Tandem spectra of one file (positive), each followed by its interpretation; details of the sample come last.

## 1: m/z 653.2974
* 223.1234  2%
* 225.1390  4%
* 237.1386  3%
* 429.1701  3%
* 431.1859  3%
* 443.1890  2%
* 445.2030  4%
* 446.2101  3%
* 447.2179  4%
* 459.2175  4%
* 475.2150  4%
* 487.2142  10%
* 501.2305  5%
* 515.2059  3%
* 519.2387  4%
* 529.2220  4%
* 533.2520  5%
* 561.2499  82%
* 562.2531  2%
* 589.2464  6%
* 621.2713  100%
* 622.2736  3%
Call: Ion C37H41N4O7+, likely [M+H]+ of C37H40N4O7; structure open. Likely class: Tetrapyrroles and derivatives. (p = 0.97). Energy setting: 27.5.
Candidates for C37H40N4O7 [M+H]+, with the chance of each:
- C=Cc1c2[nH]c(c1C)C=C1N=C(C(=C(O)C(=O)OC)C3=NC(=CC4=NC(=C2)C(C)=C4CC)C(C)=C3C(=O)OC)C(CCC(=O)OC)C1C, p=14%
- C=Cc1c(C)c2cc3nc(c4c5nc(cc6[nH]c(cc1[nH]2)c(C)c6CC)C(C)=C5C(=O)OC4(OC)C(=O)OC)C(CCC(=O)OC)C3C, p=8%
- something else, p=78%
Peaks:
- 621.2713 C36H37N4O6+ (CH4O lost)
- 589.2464 C35H33N4O5+ (C2H8O2 lost)
- 561.2499 C34H33N4O4+ (C3H8O3 lost)
- 501.2305 C32H29N4O2+
- 487.2142 C31H27N4O2+

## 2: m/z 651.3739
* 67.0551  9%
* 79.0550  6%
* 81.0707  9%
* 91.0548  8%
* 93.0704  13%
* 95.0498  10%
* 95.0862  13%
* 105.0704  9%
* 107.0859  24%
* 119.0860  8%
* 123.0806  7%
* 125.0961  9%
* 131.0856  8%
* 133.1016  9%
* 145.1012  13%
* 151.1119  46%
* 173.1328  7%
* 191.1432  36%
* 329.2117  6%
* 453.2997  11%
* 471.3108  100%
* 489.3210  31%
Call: The ion is C35H55O11+. Likely class: Steroids and steroid derivatives. (p = 0.99). Energy setting: 27.5.
Peaks:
- 489.3210 C29H45O6+
- 471.3108 C29H43O5+
- 453.2997 C29H41O4+
- 329.2117 C21H29O3+
- 191.1432 C13H19O+
- 173.1328 C13H17+
- 151.1119 C10H15O+
- 145.1012 C11H13+
- 133.1016 C10H13+
- 131.0856 C10H11+
- 125.0961 C8H13O+
- 123.0806 C8H11O+
- 119.0860 C9H11+
- 107.0859 C8H11+
- 105.0704 C8H9+
- 95.0862 C7H11+
- 95.0498 C6H7O+
- 93.0704 C7H9+
- 91.0548 C7H7+
- 81.0707 C6H9+
- 79.0550 C6H7+
- 67.0551 C5H7+

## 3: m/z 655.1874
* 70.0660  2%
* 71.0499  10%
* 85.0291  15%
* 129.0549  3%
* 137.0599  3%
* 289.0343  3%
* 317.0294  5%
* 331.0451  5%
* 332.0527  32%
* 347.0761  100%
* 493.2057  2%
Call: The ion is C29H35O17+. Likely class: Flavonoids. (p = 1.00). Energy setting: 27.5.
Peaks:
- 347.0761 C17H15O8+
- 332.0527 C16H12O8+•
- 331.0451 C16H11O8+
- 317.0294 C15H9O8+
- 85.0291 C4H5O2+
- 71.0499 C4H7O+

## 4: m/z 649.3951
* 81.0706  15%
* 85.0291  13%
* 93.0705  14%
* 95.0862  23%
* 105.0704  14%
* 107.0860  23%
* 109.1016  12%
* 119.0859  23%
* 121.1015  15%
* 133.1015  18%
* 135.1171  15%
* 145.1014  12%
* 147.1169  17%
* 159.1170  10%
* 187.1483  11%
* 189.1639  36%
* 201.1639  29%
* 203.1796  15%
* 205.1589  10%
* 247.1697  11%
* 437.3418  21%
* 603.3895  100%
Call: The ion is C36H57O10+. (p = 0.95). Energy setting: 27.5.
Peaks:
- 603.3895 C35H55O8+ (CH2O2 lost)
- 437.3418 C30H45O2+
- 247.1697 C16H23O2+
- 205.1589 C14H21O+
- 203.1796 C15H23+
- 201.1639 C15H21+
- 189.1639 C14H21+
- 187.1483 C14H19+
- 159.1170 C12H15+
- 147.1169 C11H15+
- 145.1014 C11H13+
- 135.1171 C10H15+
- 133.1015 C10H13+
- 121.1015 C9H13+
- 119.0859 C9H11+
- 109.1016 C8H13+
- 107.0860 C8H11+
- 105.0704 C8H9+
- 95.0862 C7H11+
- 93.0705 C7H9+
- 85.0291 C4H5O2+
- 81.0706 C6H9+

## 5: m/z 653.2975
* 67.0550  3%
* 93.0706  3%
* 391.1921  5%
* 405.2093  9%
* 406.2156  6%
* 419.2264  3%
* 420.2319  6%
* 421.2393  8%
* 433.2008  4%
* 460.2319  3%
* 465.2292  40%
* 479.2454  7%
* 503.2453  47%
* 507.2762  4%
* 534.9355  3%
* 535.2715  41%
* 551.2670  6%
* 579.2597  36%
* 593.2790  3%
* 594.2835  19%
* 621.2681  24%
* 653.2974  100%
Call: Ion C37H41N4O7+, likely [M+H]+ of C37H40N4O7; structure open. (p = 0.92). Energy setting: 27.5.
Candidates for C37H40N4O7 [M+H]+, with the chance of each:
- C=Cc1c(C)c2cc3nc(c4c5nc(cc6[nH]c(cc1[nH]2)c(C)c6CC)C(C)=C5C(=O)OC4(OC)C(=O)OC)C(CCC(=O)OC)C3C, p=30%
- C=Cc1c2[nH]c(c1C)C=C1N=C(C(=C(O)C(=O)OC)C3=NC(=CC4=NC(=C2)C(C)=C4CC)C(C)=C3C(=O)OC)C(CCC(=O)OC)C1C, p=24%
- CCC1=C(C=O)c2cc3[nH]c(cc4nc(c5c6[nH]c(cc1n2)c(C)c6C(=O)C5(OC)C(=O)OC)C(CCC(=O)OC)C4C)c(C)c3CC (in silico), p=3%
- something else, p=43%
Peaks:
- 653.2974 precursor
- 594.2835 C35H38N4O5+•
- 579.2597 C34H35N4O5+ (C3H6O2 lost)
- 551.2670 C33H35N4O4+
- 433.2008 C27H29O5+
- 93.0706 C7H9+
- 67.0550 C5H7+

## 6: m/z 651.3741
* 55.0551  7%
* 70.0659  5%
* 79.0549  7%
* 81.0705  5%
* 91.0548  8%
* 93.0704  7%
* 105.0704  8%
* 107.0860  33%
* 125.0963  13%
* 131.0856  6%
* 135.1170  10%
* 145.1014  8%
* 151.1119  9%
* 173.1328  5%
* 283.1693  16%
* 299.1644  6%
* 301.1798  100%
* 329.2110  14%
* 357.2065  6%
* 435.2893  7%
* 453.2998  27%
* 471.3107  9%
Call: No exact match. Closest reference: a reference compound, CC(C)(CCC(O)C(C)(O)C1CCC2(O)C3=CC(=O)C4CC(O)C(O)CC4(C)C3CCC12C)OC1OC(CO)C(O)C(O)C1O ([M+H-H2O]+ 625.3582), shifted by +26.0157 (+C2H2). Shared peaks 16, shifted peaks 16. Ion formula C35H55O11+. Treat the relationship as a lead only. Energy setting: 27.5.
Peaks:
- 471.3107 C29H43O5+
- 453.2998 C29H41O4+
- 329.2110 C21H29O3+
- 301.1798 C19H25O3+
- 299.1644 C19H23O3+
- 283.1693 C19H23O2+
- 151.1119 C10H15O+
- 145.1014 C11H13+
- 135.1170 C10H15+
- 131.0856 C10H11+
- 125.0963 C8H13O+
- 107.0860 C8H11+
- 105.0704 C8H9+
- 93.0704 C7H9+
- 81.0705 C6H9+
- 79.0549 C6H7+

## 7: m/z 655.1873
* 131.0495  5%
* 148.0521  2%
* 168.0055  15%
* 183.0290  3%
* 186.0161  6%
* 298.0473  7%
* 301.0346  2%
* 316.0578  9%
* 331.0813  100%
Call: The ion is C29H35O17+. (p = 1.00). Energy setting: 27.5.
Peaks:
- 331.0813 C17H15O7+
- 168.0055 C7H4O5+•
- 131.0495 C9H7O+

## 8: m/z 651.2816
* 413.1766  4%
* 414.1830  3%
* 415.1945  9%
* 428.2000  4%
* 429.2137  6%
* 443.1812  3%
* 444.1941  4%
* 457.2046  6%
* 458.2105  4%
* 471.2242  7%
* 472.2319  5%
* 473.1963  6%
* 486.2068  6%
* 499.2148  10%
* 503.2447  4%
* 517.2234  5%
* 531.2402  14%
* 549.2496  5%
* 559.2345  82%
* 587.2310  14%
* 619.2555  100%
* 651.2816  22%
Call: Ion C37H39N4O7+, likely [M+H]+ of C37H38N4O7; structure open. Likely class: Tetrapyrroles and derivatives. (p = 0.96). Energy setting: 27.5.
Candidates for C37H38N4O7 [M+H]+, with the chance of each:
- Petasiphyll A, C=Cc1c(C)c2cc3nc(c4c5[nH]c(cc6nc(cc1[nH]2)C(C=O)=C6CC)c(C)c5C(=O)C4(OC)C(=O)OC)C(CCC(=O)OC)C3C, p=13%
- C=Cc1c(C)c2cc3nc(c(C(=O)C(=O)OC)c4nc(cc5[nH]c(cc1[nH]2)c(C)c5CC)C(C)=C4C(=O)OC)C(CCC(=O)OC)=C3C (in silico), p=5%
- something else, p=82%
Peaks:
- 651.2816 precursor
- 619.2555 C36H35N4O6+ (CH4O lost)
- 587.2310 C35H31N4O5+ (C2H8O2 lost)
- 559.2345 C34H31N4O4+ (C3H8O3 lost)
- 549.2496 C33H33N4O4+
- 499.2148 C32H27N4O2+
- 486.2068 C33H28NO3+
- 473.1963 C29H29O6+
- 471.2242 C24H31N4O6+
- 429.2137 C22H29N4O5+

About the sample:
Species named by the depositors: Bassia scoparia
Acquired on: Q Exactive
Study: Reference metabolome of Bassia scoparia, several tissues, redundant spectra removed
